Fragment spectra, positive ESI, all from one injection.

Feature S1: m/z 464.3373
strong (>30%): 411.288 [C27H39O3+ loss of 2 H2O + NH3] 429.296 [C27H41O4+ loss of H2O + NH3] 447.310 [C27H43O5+ loss of NH3]
medium (5-30%): 393.276 [C27H37O2+ loss of H9NO3] 428.292 428.318 [C27H42NO3+ loss of 2 H2O] 430.308 446.293 446.328 [C27H44NO4+ loss of H2O] 448.307 [C26H42NO5+ loss of CH4]
-> Ion formula C27H46NO5+; adduct and structure open. Confidence 0.97. Retention time: 5.4 min.

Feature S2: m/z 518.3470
strong (>30%): 483.309 [C30H43O5+ loss of H2O + NH3] 501.318 [C30H45O6+ loss of NH3] 518.345 [precursor]
medium (5-30%): 109.100 [C8H13+] 437.307 [C29H41O3+ loss of CH7NO3] 455.316 [C29H43O4+ loss of CH5NO2] 465.300 [C30H41O4+ loss of 2 H2O + NH3] 484.314 500.315 502.317 [C29H44NO6+ loss of CH4]
-> Likely formula C30H44O6 ([M+NH4]+, ion C30H48NO6+). Confidence 0.92. Retention time: 4.9 min.

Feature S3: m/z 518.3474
strong (>30%): 465.297 [C30H41O4+ loss of 2 H2O + NH3] 483.310 [C30H43O5+ loss of H2O + NH3] 501.316 [C30H45O6+ loss of NH3] 518.352 [precursor]
medium (5-30%): 245.079 [C14H13O4+] 277.107 [C15H17O5+] 399.145 455.313 [C29H43O4+ loss of CH5NO2] 484.311 502.317
-> Likely formula C30H44O6 ([M+NH4]+, ion C30H48NO6+). Confidence 0.90. Retention time: 5.2 min.

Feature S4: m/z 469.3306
strong (>30%): 451.316 [C30H43O3+ loss of H2O] 469.328 [precursor]
medium (5-30%): 109.101 [C8H13+] 433.309 [C30H41O2+ loss of 2 H2O] 452.329 453.298 [C29H41O4+ loss of CH4]
weak (<5%): 233.151 [C15H21O2+] 423.313 434.320 435.326
-> Ion formula C30H45O4+; adduct and structure open. Confidence 0.95. Retention time: 5.3 min.

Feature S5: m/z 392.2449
strong (>30%): 297.184 [C20H25O2+ loss of C2H9NO3] 315.195 [C20H27O3+ loss of C2H7NO2]
medium (5-30%): 95.085 [C7H11+] 219.100 [C13H15O3+] 298.186 316.198 333.204 [C20H29O4+ loss of C2H5NO] 375.214 [C22H31O5+ loss of NH3] 392.241 [precursor]
weak (<5%): 269.189 [C19H25O+]
-> Likely formula C22H30O5 ([M+NH4]+, ion C22H34NO5+). Confidence 0.99. Retention time: 5.1 min.

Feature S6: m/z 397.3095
strong (>30%): 397.314
medium (5-30%): 135.116 [C10H15+] 145.097 147.115 [C11H15+] 149.131 165.129 [C11H17O+] 187.155 191.180 379.250 379.299 [C27H39O+ loss of H2O]
-> Ion formula C27H41O2+; adduct and structure open. Confidence 0.92. Retention time: 5.6 min.

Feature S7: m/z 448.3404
strong (>30%): 395.297 [C27H39O2+ loss of 2 H2O + NH3] 413.307 [C27H41O3+ loss of H2O + NH3] 431.316 [C27H43O4+ loss of NH3] 448.344 [precursor]
medium (5-30%): 163.113 [C11H15O+] 207.139 [C13H19O2+] 395.257 414.311 430.307 432.322
-> Likely formula C27H42O4 ([M+NH4]+, ion C27H46NO4+). Confidence 0.96. Retention time: 4.9 min.

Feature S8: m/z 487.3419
strong (>30%): 451.317 [C30H43O3+ loss of 2 H2O] 453.335 469.326 [C30H45O4+ loss of H2O] 471.308 [C29H43O5+ loss of CH4] 487.339 [precursor]
medium (5-30%): 411.283 433.302 435.324 452.323 470.330
-> Ion formula C30H47O5+; adduct and structure open. Confidence 0.91. Retention time: 5.5 min.

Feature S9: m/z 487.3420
strong (>30%): 453.334 469.327 [C30H45O4+ loss of H2O] 471.309 [C29H43O5+ loss of CH4] 487.339 [precursor]
medium (5-30%): 433.305 [C30H41O2+ loss of 3 H2O] 435.322 451.316 [C30H43O3+ loss of 2 H2O] 452.323 470.295 470.334
-> Ion formula C30H47O5+; adduct and structure open. Confidence 0.97. Retention time: 5.5 min.

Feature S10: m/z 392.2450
strong (>30%): 297.184 [C20H25O2+ loss of C2H9NO3] 315.196 [C20H27O3+ loss of C2H7NO2]
medium (5-30%): 219.101 [C13H15O3+] 298.187 316.197 333.204 [C20H29O4+ loss of C2H5NO] 375.215 [C22H31O5+ loss of NH3] 392.241 [precursor]
weak (<5%): 95.085 [C7H11+] 269.189 [C19H25O+]
-> Likely formula C22H30O5 ([M+NH4]+, ion C22H34NO5+). Confidence 0.99. Retention time: 5.2 min.

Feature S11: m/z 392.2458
strong (>30%): 297.185 [C20H25O2+ loss of C2H9NO3] 315.196 [C20H27O3+ loss of C2H7NO2]
medium (5-30%): 219.101 [C13H15O3+] 269.189 [C19H25O+] 298.187 316.198 333.205 [C20H29O4+ loss of C2H5NO] 375.216 [C22H31O5+ loss of NH3] 392.243 [precursor]
weak (<5%): 201.090
-> Likely formula C22H30O5 ([M+NH4]+, ion C22H34NO5+). Confidence 1.00. Retention time: 5.2 min.

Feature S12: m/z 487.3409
strong (>30%): 453.331 469.328 [C30H45O4+ loss of H2O] 471.313 [C29H43O5+ loss of CH4] 487.338 [precursor]
medium (5-30%): 435.287 [C29H39O3+ loss of CH8O2] 435.317 451.317 [C30H43O3+ loss of 2 H2O] 452.320 453.294 [C29H41O4+ loss of CH6O] 470.327
-> Ion formula C30H47O5+; adduct and structure open. Confidence 0.94. Retention time: 5.2 min.

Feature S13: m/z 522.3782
strong (>30%): 469.325 [C30H45O4+ loss of 2 H2O + NH3] 487.340 [C30H47O5+ loss of H2O + NH3] 505.350 [C30H49O6+ loss of NH3]
medium (5-30%): 109.100 [C8H13+] 221.152 [C14H21O2+] 451.313 453.333 471.347 488.340 [C29H46NO5+ loss of CH6O] 522.379 [precursor]
-> Likely formula C30H48O6 ([M+NH4]+, ion C30H52NO6+). Confidence 0.90. Retention time: 5.0 min.

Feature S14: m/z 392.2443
strong (>30%): 219.102 [C13H15O3+] 297.184 [C20H25O2+ loss of C2H9NO3] 315.196 [C20H27O3+ loss of C2H7NO2]
medium (5-30%): 95.085 [C7H11+] 269.188 [C19H25O+] 298.187 316.198 333.206 [C20H29O4+ loss of C2H5NO] 375.215 [C22H31O5+ loss of NH3] 392.243 [precursor]
-> Likely formula C22H30O5 ([M+NH4]+, ion C22H34NO5+). Confidence 0.98. Retention time: 5.0 min.

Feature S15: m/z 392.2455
strong (>30%): 297.185 [C20H25O2+ loss of C2H9NO3] 315.196 [C20H27O3+ loss of C2H7NO2]
medium (5-30%): 219.102 [C13H15O3+] 298.187 316.198 333.206 [C20H29O4+ loss of C2H5NO] 375.216 [C22H31O5+ loss of NH3] 392.243 [precursor]
weak (<5%): 95.085 [C7H11+] 269.189 [C19H25O+]
-> Likely formula C22H30O5 ([M+NH4]+, ion C22H34NO5+). Confidence 1.00. Retention time: 5.2 min.

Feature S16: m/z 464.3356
strong (>30%): 411.286 [C27H39O3+ loss of 2 H2O + NH3] 429.297 [C27H41O4+ loss of H2O + NH3] 447.308 [C27H43O5+ loss of NH3]
medium (5-30%): 393.277 [C27H37O2+ loss of H9NO3] 411.317 428.290 430.296 [C26H40NO4+ loss of CH6O] 446.306 446.322 [C27H44NO4+ loss of H2O] 448.317
-> Ion formula C27H46NO5+; adduct and structure open. Confidence 0.97. Retention time: 5.1 min.

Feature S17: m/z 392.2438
strong (>30%): 297.185 [C20H25O2+ loss of C2H9NO3] 315.196 [C20H27O3+ loss of C2H7NO2]
medium (5-30%): 219.101 [C13H15O3+] 298.189 316.198 333.206 [C20H29O4+ loss of C2H5NO] 375.216 [C22H31O5+ loss of NH3] 392.243 [precursor]
weak (<5%): 201.091 269.190
-> Likely formula C22H30O5 ([M+NH4]+, ion C22H34NO5+). Confidence 1.00. Retention time: 4.9 min.

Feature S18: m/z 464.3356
strong (>30%): 411.287 [C27H39O3+ loss of 2 H2O + NH3] 429.297 [C27H41O4+ loss of H2O + NH3] 447.309 [C27H43O5+ loss of NH3]
medium (5-30%): 383.295 [C26H39O2+ loss of CH7NO3] 401.301 [C26H41O3+ loss of CH5NO2] 430.295 [C26H40NO4+ loss of CH6O] 446.309 446.317 448.311 464.334 [precursor]
-> Ion formula C27H46NO5+; adduct and structure open. Confidence 0.97. Retention time: 5.1 min.

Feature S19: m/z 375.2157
strong (>30%): 219.103 [C13H15O3+] 297.185 [C20H25O2+ loss of C2H6O3] 315.192 [C20H27O3+ loss of C2H4O2] 359.217
medium (5-30%): 123.118 [C9H15+] 241.122 [C16H17O2+] 269.189 [C19H25O+] 298.186 299.201 [C20H27O2+ loss of C2H4O3] 357.205 [C22H29O4+ loss of H2O]
-> Ion formula C22H31O5+; adduct and structure open. This ion alone may not settle the call. Confidence 0.96. Retention time: 5.0 min.

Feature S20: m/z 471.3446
strong (>30%): 453.335 [C30H45O3+ loss of H2O] 471.345 [precursor]
medium (5-30%): 109.100 [C8H13+] 165.126 [C11H17O+] 435.323 [C30H43O2+ loss of 2 H2O] 436.325 437.307 [C29H41O3+ loss of CH6O] 454.338 455.318 [C29H43O4+ loss of CH4]
weak (<5%): 135.116 [C10H15+]
-> Ion formula C30H47O4+; adduct and structure open. Confidence 0.99. Retention time: 5.3 min.
Chance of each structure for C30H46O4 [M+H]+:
  enoxolone, CC1(C(=O)O)CCC2(C)CCC3(C)C(=CC(=O)C4C5(C)CCC(O)C(C)(C)C5CCC43C)C2C1, p=10%
  other, p=90%

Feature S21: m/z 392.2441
strong (>30%): 297.184 [C20H25O2+ loss of C2H9NO3] 315.195 [C20H27O3+ loss of C2H7NO2]
medium (5-30%): 219.101 [C13H15O3+] 298.189 316.198 333.205 [C20H29O4+ loss of C2H5NO] 375.216 [C22H31O5+ loss of NH3] 392.243 [precursor]
weak (<5%): 221.116 269.189 [C19H25O+]
-> Likely formula C22H30O5 ([M+NH4]+, ion C22H34NO5+). Confidence 1.00. Retention time: 5.0 min.

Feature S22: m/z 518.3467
strong (>30%): 465.301 [C30H41O4+ loss of 2 H2O + NH3] 483.309 [C30H43O5+ loss of H2O + NH3] 501.319 [C30H45O6+ loss of NH3] 518.346 [precursor]
medium (5-30%): 447.294 455.307 467.316 484.315 500.308 502.327
-> Likely formula C30H44O6 ([M+NH4]+, ion C30H48NO6+). Confidence 0.92. Retention time: 5.0 min.

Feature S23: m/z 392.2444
strong (>30%): 219.101 [C13H15O3+] 297.185 [C20H25O2+ loss of C2H9NO3] 315.195 [C20H27O3+ loss of C2H7NO2]
medium (5-30%): 95.085 [C7H11+] 269.189 [C19H25O+] 298.187 316.198 333.205 [C20H29O4+ loss of C2H5NO] 375.214 [C22H31O5+ loss of NH3] 392.241 [precursor]
-> Likely formula C22H30O5 ([M+NH4]+, ion C22H34NO5+). Confidence 0.99. Retention time: 5.3 min.

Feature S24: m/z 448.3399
strong (>30%): 395.293 [C27H39O2+ loss of 2 H2O + NH3] 413.301 [C27H41O3+ loss of H2O + NH3] 431.314 [C27H43O4+ loss of NH3]
medium (5-30%): 205.158 [C14H21O+] 207.136 [C13H19O2+] 412.293 414.306 430.299 432.316 448.339 [precursor]
-> Likely formula C27H42O4 ([M+NH4]+, ion C27H46NO4+). Confidence 0.97. Retention time: 5.1 min.

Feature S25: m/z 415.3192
strong (>30%): 379.296 [C27H39O+ loss of 2 H2O] 397.308 [C27H41O2+ loss of H2O] 415.315
medium (5-30%): 109.100 [C8H13+] 133.101 159.113 319.287 379.244 398.317 399.284
-> Ion formula C27H43O3+; adduct and structure open. Confidence 0.95. Retention time: 5.2 min.
Chance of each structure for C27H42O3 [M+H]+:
  delta7-Dafachronic acid, CC(CCCC(C)C1CCC2C3=CCC4CC(=O)CCC4(C)C3CCC21C)C(=O)O, p=16%
  other, p=84%

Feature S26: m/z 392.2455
strong (>30%): 297.185 [C20H25O2+ loss of C2H9NO3] 315.196 [C20H27O3+ loss of C2H7NO2]
medium (5-30%): 219.101 [C13H15O3+] 269.189 [C19H25O+] 298.188 316.198 333.205 [C20H29O4+ loss of C2H5NO] 375.215 [C22H31O5+ loss of NH3] 392.242 [precursor]
weak (<5%): 95.085 [C7H11+]
-> Likely formula C22H30O5 ([M+NH4]+, ion C22H34NO5+). Confidence 0.99. Retention time: 5.2 min.

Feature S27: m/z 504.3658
strong (>30%): 451.320 [C30H43O3+ loss of 2 H2O + NH3] 469.328 [C30H45O4+ loss of H2O + NH3] 487.340 [C30H47O5+ loss of NH3] 504.362 [precursor]
medium (5-30%): 433.313 [C30H41O2+ loss of H9NO3] 453.335 470.330 471.340 486.325 488.338 [C29H46NO5+ loss of CH4]
-> Likely formula C30H46O5 ([M+NH4]+, ion C30H50NO5+). Confidence 0.94. Retention time: 5.3 min.

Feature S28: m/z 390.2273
strong (>30%): 313.179 [C20H25O3+ loss of C2H7NO2]
medium (5-30%): 177.054 [C10H9O3+] 191.069 [C11H11O3+] 203.069 [C12H11O3+] 217.085 [C13H13O3+] 269.152 [C18H21O2+] 285.183 [C19H25O2+] 295.167 [C20H23O2+ loss of C2H9NO3] 314.182 373.199 [C22H29O5+ loss of NH3]
-> Likely formula C22H28O5 ([M+NH4]+, ion C22H32NO5+). Confidence 0.97. Retention time: 5.4 min.

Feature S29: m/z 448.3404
strong (>30%): 395.293 [C27H39O2+ loss of 2 H2O + NH3] 413.303 [C27H41O3+ loss of H2O + NH3] 431.313 [C27H43O4+ loss of NH3]
medium (5-30%): 195.138 [C12H19O2+] 205.157 [C14H21O+] 396.296 412.289 414.306 430.299 432.316
-> Likely formula C27H42O4 ([M+NH4]+, ion C27H46NO4+). Confidence 0.97. Retention time: 5.4 min.

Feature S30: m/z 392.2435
strong (>30%): 219.101 [C13H15O3+] 297.184 [C20H25O2+ loss of C2H9NO3] 315.195 [C20H27O3+ loss of C2H7NO2]
medium (5-30%): 95.085 [C7H11+] 269.189 [C19H25O+] 298.188 316.197 333.205 [C20H29O4+ loss of C2H5NO] 375.215 [C22H31O5+ loss of NH3] 392.241 [precursor]
-> Likely formula C22H30O5 ([M+NH4]+, ion C22H34NO5+). Confidence 0.99. Retention time: 4.9 min.

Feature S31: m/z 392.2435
strong (>30%): 219.100 [C13H15O3+] 297.184 [C20H25O2+ loss of C2H9NO3] 315.194 [C20H27O3+ loss of C2H7NO2]
medium (5-30%): 95.085 [C7H11+] 269.188 [C19H25O+] 298.185 316.196 333.204 [C20H29O4+ loss of C2H5NO] 375.213 [C22H31O5+ loss of NH3] 392.241 [precursor]
-> Likely formula C22H30O5 ([M+NH4]+, ion C22H34NO5+). Confidence 0.99. Retention time: 5.3 min.

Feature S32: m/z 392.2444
strong (>30%): 297.185 [C20H25O2+ loss of C2H9NO3] 315.196 [C20H27O3+ loss of C2H7NO2]
medium (5-30%): 219.101 [C13H15O3+] 269.189 [C19H25O+] 298.188 316.199 333.205 [C20H29O4+ loss of C2H5NO] 375.217 [C22H31O5+ loss of NH3] 392.242 [precursor]
weak (<5%): 95.085 [C7H11+]
-> Likely formula C22H30O5 ([M+NH4]+, ion C22H34NO5+). Confidence 0.99. Retention time: 5.0 min.

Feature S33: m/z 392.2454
strong (>30%): 297.184 [C20H25O2+ loss of C2H9NO3] 315.196 [C20H27O3+ loss of C2H7NO2]
medium (5-30%): 219.101 [C13H15O3+] 269.189 [C19H25O+] 298.187 316.198 333.204 [C20H29O4+ loss of C2H5NO] 375.215 [C22H31O5+ loss of NH3] 392.241 [precursor]
weak (<5%): 95.085 [C7H11+]
-> Likely formula C22H30O5 ([M+NH4]+, ion C22H34NO5+). Confidence 0.99. Retention time: 5.2 min.

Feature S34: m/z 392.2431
strong (>30%): 297.185 [C20H25O2+ loss of C2H9NO3] 315.195 [C20H27O3+ loss of C2H7NO2]
medium (5-30%): 95.085 [C7H11+] 219.102 [C13H15O3+] 269.189 [C19H25O+] 298.187 316.198 333.205 [C20H29O4+ loss of C2H5NO] 375.215 [C22H31O5+ loss of NH3] 392.242 [precursor]
-> Likely formula C22H30O5 ([M+NH4]+, ion C22H34NO5+). Confidence 0.99. Retention time: 4.9 min.

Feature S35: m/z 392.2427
strong (>30%): 297.183 [C20H25O2+ loss of C2H9NO3] 315.194 [C20H27O3+ loss of C2H7NO2]
medium (5-30%): 219.101 [C13H15O3+] 314.184 316.196 333.206 [C20H29O4+ loss of C2H5NO] 357.278 375.213 [C22H31O5+ loss of NH3] 375.288 392.243 [precursor]
-> Likely formula C22H30O5 ([M+NH4]+, ion C22H34NO5+). Confidence 0.98. Retention time: 5.3 min.

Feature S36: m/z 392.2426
strong (>30%): 219.102 [C13H15O3+] 297.185 [C20H25O2+ loss of C2H9NO3] 315.196 [C20H27O3+ loss of C2H7NO2]
medium (5-30%): 95.085 [C7H11+] 298.189 316.199 333.206 [C20H29O4+ loss of C2H5NO] 375.216 [C22H31O5+ loss of NH3] 375.292 392.243 [precursor]
-> Likely formula C22H30O5 ([M+NH4]+, ion C22H34NO5+). Confidence 0.98. Retention time: 4.9 min.

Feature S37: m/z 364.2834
strong (>30%): 329.247 [C22H33O2+ loss of H2O + NH3]
medium (5-30%): 175.147 [C13H19+] 187.146 [C14H19+] 273.179 287.197 [C19H27O2+ loss of C3H11NO] 311.239 [C22H31O+ loss of 2 H2O + NH3] 330.247 347.256 [C22H35O3+ loss of NH3] 348.248 364.280 [precursor]
-> Ion formula C22H38NO3+; adduct and structure open. Confidence 0.98. Retention time: 5.2 min.

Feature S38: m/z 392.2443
strong (>30%): 219.101 [C13H15O3+] 297.185 [C20H25O2+ loss of C2H9NO3] 315.196 [C20H27O3+ loss of C2H7NO2]
medium (5-30%): 269.188 [C19H25O+] 271.166 [C18H23O2+] 298.187 316.198 333.205 [C20H29O4+ loss of C2H5NO] 375.216 [C22H31O5+ loss of NH3] 392.241 [precursor]
-> Likely formula C22H30O5 ([M+NH4]+, ion C22H34NO5+). Confidence 0.99. Retention time: 5.0 min.

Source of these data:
Source: Euphorbia platyclada
MS platform: Maxis II q-TOF
Preparation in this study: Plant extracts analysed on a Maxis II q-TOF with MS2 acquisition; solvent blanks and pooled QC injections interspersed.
Data set: Various plant parts
